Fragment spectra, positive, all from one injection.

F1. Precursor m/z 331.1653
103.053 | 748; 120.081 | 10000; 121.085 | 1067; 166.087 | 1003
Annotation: Fragment formulas: 166.087 C9H12NO2+, 120.081 C8H10N+, 103.053 C8H7+. Composition C18H23N2O4+; not identified further. Class: Carboxylic acids and derivatives. tR 0.6 min.
Chance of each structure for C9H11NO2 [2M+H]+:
- Phenylalanine, NC(Cc1ccccc1)C(=O)O: 0.30
- something else: 0.70

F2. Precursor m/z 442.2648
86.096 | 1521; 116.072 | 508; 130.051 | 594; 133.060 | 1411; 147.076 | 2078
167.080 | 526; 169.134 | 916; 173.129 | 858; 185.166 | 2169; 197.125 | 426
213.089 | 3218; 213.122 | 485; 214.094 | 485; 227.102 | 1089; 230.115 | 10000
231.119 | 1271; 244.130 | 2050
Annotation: Fragment formulas: 185.166 C10H21N2O+, 147.076 C5H11N2O3+. C20H36N5O6+; most likely C20H35N5O6 as [M+H]+. No structure assigned. tR 0.9 min.
Chance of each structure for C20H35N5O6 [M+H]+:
- CCC(C)C(N)C(=O)NC(C(=O)N1CCCC1C(=O)NC(CC(N)=O)C(=O)O)C(C)C (in silico): 0.10
- CC(C)CC(N)C(=O)NC(C(=O)N1CCCC1C(=O)NC(CC(N)=O)C(=O)O)C(C)C (in silico): 0.07
- something else: 0.83

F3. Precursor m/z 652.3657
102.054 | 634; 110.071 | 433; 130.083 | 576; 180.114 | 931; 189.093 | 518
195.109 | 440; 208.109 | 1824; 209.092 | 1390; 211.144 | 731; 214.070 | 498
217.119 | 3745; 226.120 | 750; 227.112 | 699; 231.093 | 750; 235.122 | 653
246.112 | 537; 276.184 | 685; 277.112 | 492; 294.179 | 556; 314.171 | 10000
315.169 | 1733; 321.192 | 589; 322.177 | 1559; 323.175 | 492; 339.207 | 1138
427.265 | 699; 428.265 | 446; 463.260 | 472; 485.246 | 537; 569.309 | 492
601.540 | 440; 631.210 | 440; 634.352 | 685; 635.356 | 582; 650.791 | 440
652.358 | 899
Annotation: Fragment formulas: 226.120 C10H16N3O3+, 209.092 C10H13N2O3+, 208.109 C10H14N3O2+. C30H50N7O9+; most likely C30H49N7O9 as [M+H]+. No structure assigned. tR 2.6 min.
Chance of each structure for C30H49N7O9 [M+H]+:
- CC(C)CC(NC(=O)C1CCCN1C(=O)C(N)CCC(N)=O)C(=O)N1CCCC1C(=O)N1CCCC1C(=O)NC(C(=O)O)C(C)O (in silico): 0.08
- CCC(C)C(NC(=O)C1CCCN1C(=O)C(N)CCC(N)=O)C(=O)N1CCCC1C(=O)N1CCCC1C(=O)NC(C(=O)O)C(C)O (in silico): 0.04
- something else: 0.88

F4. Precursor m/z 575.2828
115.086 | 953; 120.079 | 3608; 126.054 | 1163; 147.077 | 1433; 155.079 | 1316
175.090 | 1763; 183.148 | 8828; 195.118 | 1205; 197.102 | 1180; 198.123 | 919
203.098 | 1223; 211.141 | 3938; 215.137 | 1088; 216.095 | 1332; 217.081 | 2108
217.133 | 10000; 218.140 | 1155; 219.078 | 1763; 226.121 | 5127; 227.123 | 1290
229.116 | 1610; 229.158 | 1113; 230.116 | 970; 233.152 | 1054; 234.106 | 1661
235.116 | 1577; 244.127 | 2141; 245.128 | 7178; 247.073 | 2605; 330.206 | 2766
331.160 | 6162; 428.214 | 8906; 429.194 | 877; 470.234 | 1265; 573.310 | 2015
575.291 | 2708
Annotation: C27H39N6O8+; most likely C27H38N6O8 as [M+H]+. No structure assigned. Class: Polypeptides. tR 2.9 min.
Chance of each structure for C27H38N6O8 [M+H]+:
- NC(=O)CCC(NC(=O)C1CCCN1C(=O)C1CCCN1C(=O)C(N)Cc1ccccc1)C(=O)NC(CO)C(=O)O: 0.48
- CC(NC(=O)CNC(=O)C1CCCN1C(=O)C1CCCN1C(=O)C(N)Cc1ccccc1)C(=O)NC(CO)C(=O)O (in silico): 0.05
- something else: 0.47

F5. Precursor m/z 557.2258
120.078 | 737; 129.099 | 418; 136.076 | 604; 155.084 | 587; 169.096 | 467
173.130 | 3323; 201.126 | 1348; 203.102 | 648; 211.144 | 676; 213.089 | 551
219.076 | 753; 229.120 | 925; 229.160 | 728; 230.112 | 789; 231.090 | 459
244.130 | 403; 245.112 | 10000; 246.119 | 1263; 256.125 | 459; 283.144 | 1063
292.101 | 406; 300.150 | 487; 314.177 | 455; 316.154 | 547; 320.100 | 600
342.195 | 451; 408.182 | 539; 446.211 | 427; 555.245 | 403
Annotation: No annotation. tR 2.9 min.

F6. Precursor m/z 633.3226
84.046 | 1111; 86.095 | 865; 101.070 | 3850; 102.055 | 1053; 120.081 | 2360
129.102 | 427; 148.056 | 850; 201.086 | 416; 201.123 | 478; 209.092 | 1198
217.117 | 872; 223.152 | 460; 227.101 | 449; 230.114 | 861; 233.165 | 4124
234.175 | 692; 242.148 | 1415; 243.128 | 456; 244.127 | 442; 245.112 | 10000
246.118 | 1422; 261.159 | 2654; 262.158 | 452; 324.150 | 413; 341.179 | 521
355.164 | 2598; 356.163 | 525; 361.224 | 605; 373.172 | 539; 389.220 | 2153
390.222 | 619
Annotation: C30H45N6O9+; most likely C30H44N6O9 as [M+H]+. No structure assigned. tR 3.0 min.
Chance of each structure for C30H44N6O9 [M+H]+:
- CC(C)CC(NC(=O)C(N)Cc1ccccc1)C(=O)NC(CCC(N)=O)C(=O)N1CCCC1C(=O)NC(CCC(=O)O)C(=O)O (in silico): 0.10
- CCC(C)C(NC(=O)C(N)Cc1ccccc1)C(=O)NC(CCC(N)=O)C(=O)N1CCCC1C(=O)NC(CCC(=O)O)C(=O)O (in silico): 0.03
- something else: 0.87

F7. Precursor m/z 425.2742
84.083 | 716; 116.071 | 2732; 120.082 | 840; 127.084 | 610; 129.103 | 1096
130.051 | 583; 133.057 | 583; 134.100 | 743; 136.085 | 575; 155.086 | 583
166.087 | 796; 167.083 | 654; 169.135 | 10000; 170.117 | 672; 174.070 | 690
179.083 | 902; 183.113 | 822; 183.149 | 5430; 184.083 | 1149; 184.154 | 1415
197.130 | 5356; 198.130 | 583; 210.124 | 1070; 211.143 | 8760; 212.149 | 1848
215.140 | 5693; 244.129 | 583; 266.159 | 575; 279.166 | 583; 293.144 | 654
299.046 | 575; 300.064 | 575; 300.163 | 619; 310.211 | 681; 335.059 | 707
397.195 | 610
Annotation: C21H37N4O5+; most likely C21H36N4O5 as [M+H]+. No structure assigned. tR 3.1 min.
Chance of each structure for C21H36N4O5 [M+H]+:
- CC(C)CC(N)C(=O)N1CCCC1C(=O)NC(C(=O)N1CCCC1C(=O)O)C(C)C (in silico): 0.14
- CCC(C)C(N)C(=O)N1CCCC1C(=O)NC(C(=O)N1CCCC1C(=O)O)C(C)C (in silico): 0.04
- something else: 0.82

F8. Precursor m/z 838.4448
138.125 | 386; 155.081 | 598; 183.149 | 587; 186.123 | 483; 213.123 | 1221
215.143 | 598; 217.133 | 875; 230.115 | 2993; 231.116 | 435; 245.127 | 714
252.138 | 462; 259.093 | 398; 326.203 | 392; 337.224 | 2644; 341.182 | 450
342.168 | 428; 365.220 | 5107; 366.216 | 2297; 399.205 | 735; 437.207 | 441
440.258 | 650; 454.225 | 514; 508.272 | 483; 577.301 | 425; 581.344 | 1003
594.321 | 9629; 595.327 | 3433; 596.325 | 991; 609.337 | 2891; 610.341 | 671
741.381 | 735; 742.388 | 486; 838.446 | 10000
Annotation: C41H60N9O10+; most likely C41H59N9O10 as [M+H]+. No structure assigned. tR 3.4 min.
Chance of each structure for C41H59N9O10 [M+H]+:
- CCC(C)C(NC(=O)C1CCCN1C(=O)CNC(=O)C1CCCN1C(=O)C(Cc1ccccc1)NC(=O)C1CCCN1)C(=O)N1CCCC1C(=O)NC(CC(N)=O)C(=O)O: 0.52
- CC(C)CC(NC(=O)C1CCCN1C(=O)CNC(=O)C1CCCN1C(=O)C(Cc1ccccc1)NC(=O)C1CCCN1)C(=O)N1CCCC1C(=O)NC(CC(N)=O)C(=O)O (in silico): 0.05
- something else: 0.43

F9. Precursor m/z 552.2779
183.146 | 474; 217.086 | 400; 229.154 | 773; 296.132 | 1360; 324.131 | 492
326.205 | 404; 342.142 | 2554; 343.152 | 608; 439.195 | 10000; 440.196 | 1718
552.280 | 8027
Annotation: Assigned ions: 217.086 C13H13O3+, 183.146 C8H20N2NaO+. C27H39N5NaO6+; most likely C27H39N5O6 as [M+Na]+. No structure assigned. Class: Polypeptides. tR 3.7 min.
Chance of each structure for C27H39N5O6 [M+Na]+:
- CCC(C)C(NC(=O)C1CCCN1C(=O)C(Cc1ccccc1)NC(=O)C1CCCN1C(=O)CN)C(=O)O: 0.48
- CC(C)CC(NC(=O)C1CCCN1C(=O)C(Cc1ccccc1)NC(=O)C1CCCN1C(=O)CN)C(=O)O: 0.11
- something else: 0.41

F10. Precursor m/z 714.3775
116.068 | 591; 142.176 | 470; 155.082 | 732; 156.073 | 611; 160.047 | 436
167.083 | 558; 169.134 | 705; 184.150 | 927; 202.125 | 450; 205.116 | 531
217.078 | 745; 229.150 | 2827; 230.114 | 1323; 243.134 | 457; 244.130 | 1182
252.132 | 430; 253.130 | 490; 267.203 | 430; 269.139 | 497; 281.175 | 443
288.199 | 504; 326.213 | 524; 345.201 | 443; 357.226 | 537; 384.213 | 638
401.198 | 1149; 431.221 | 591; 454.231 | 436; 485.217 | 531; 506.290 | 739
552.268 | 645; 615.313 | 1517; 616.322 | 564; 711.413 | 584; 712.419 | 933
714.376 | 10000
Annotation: Fragments: 253.130 C16H17N2O+, 184.150 C11H19FN+, 169.134 C9H17N2O+, 167.083 C8H11N2O2+, 156.073 C4H9F3N3+, 155.082 C7H11N2O2+. Formula C40H46F3N7O2 ([M+H]+), rings plus double bonds: 20. No structure assigned. tR 3.7 min.

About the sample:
Acquired on: maXis
Run details: setting: bioreactor; time: 24 h
Study: Bile Acid Bioreactor Samples
Accession: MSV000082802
